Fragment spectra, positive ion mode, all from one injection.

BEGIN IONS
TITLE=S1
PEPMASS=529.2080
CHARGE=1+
529.207 100 precursor
292.092 34 C16H15NNaO3+
238.121 10
105.032 9
122.058 6
331.175 6
293.098 5
239.120 5
311.098 5 C15H16N2NaO4+
347.145 5 C26H19O+
335.166 5
317.169 4
117.071 4 C9H9+
373.204 4
449.110 4
294.902 4
260.103 3 C16H15NNaO+
329.132 3
453.210 3
END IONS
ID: C32H30N2O4, seen as [M+Na]+; assigned to Asperphenamate, O=C(NC(COC(=O)C(Cc1ccccc1)NC(=O)c1ccccc1)Cc1ccccc1)c1ccccc1. Likely class: Carboxylic acids and derivatives. (p = 0.93). Eluted at 386 s.
Candidates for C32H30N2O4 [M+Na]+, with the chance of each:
Asperphenamate, O=C(NC(COC(=O)C(Cc1ccccc1)NC(=O)c1ccccc1)Cc1ccccc1)c1ccccc1 (93%)
not listed (7%)

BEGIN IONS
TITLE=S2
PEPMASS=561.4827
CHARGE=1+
263.235 100 C18H31O+
245.223 59
561.484 43 precursor
264.241 33
165.126 24 C11H17O+
167.141 23
281.245 23 C18H33O2+
161.132 20 C12H17+
543.472 19 C36H63O3+
111.117 19 C8H15+
559.507 18
109.102 18 C8H13+
121.101 18 C9H13+
151.110 17 C10H15O+
189.162 17 C14H21+
246.221 16
97.102 16 C7H13+
175.146 15
193.157 15 C13H21O+
147.116 15 C11H15+
179.140 14
163.151 14
END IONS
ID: Composition C36H65O4+; not identified further. Likely class: Fatty Acyls. (p = 1.00). Eluted at 509 s.

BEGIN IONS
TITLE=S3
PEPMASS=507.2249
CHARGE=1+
238.121 100 C16H16NO+ from *CC(Cc1ccccc1)NC(=O)c1ccccc1
256.132 36 C16H18NO2+
105.033 35 C7H5O+ benzoyl
239.124 24
224.104 23
117.069 17 C9H9+
257.132 13 C20H17+
122.063 9
252.098 8
134.097 6 C9H12N+
106.038 4
225.109 4
END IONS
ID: Level 2: Asperphenamate | C32H30N2O4 | [M+H]+ | O=C(NC(COC(=O)C(Cc1ccccc1)NC(=O)c1ccccc1)Cc1ccccc1)c1ccccc1. Belongs to Carboxylic acids and derivatives. Eluted at 387 s.

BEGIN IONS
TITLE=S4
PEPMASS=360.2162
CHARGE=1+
175.147 100 C13H19+
360.217 51 precursor
342.207 42 C21H28NO3+
105.071 30 C8H9+
242.128 28
119.084 28 C9H11+
186.078 23 C8H12NO4+
133.099 21 C10H13+
176.149 20
281.136 18
156.030 16 C6H6NO4+
147.120 16
156.062 16
107.084 12 C8H11+
205.198 11
332.220 11 C20H30NO3+
98.969 10
130.048 10
243.126 10
173.132 10 C13H17+
239.039 9
135.108 8
END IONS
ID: Composition C21H30NO4+; not identified further. (p = 0.96). Eluted at 417 s.

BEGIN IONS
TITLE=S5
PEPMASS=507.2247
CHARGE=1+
238.119 100
256.130 49 C16H18NO2+
105.034 33 C7H5O+ benzoyl
252.098 25
239.124 20
224.103 16
117.070 12 C9H9+
257.137 7
122.060 7 C7H8NO+ from *NC(=O)c1ccccc1
429.183 6
369.200 5
118.073 5
225.105 5
234.228 4
253.101 4
173.126 4
120.076 3
431.219 3
377.310 3
248.116 3
247.087 3
END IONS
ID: Putatively Asperphenamate (C32H30N2O4, [M+H]+): O=C(NC(COC(=O)C(Cc1ccccc1)NC(=O)c1ccccc1)Cc1ccccc1)c1ccccc1. (Carboxylic acids and derivatives). Eluted at 386 s.

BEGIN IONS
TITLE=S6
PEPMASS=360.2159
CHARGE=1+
175.148 100 C13H19+
242.133 49
342.202 37 C21H28NO3+
360.215 34 precursor
119.086 25 C9H11+
133.103 21
176.153 19
281.141 19
332.227 17
147.111 13
337.179 10
343.208 10
130.052 10
187.142 9
161.141 9
205.198 9
239.031 9
186.075 9 C8H12NO4+
177.171 9
300.158 9 C18H22NO3+
280.131 8 C18H18NO2+
158.993 8
END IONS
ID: Composition C21H30NO4+; not identified further. (p = 0.95). Eluted at 416 s.

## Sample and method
Organism listed for the study: Fungi
Acquired on: maXis
Study design: A collection of fungal isolates from varied environments profiled by LC-MS on a maXis instrument for the GNPS platform.
This injection: method: maXis
Dataset: Fungi Collection
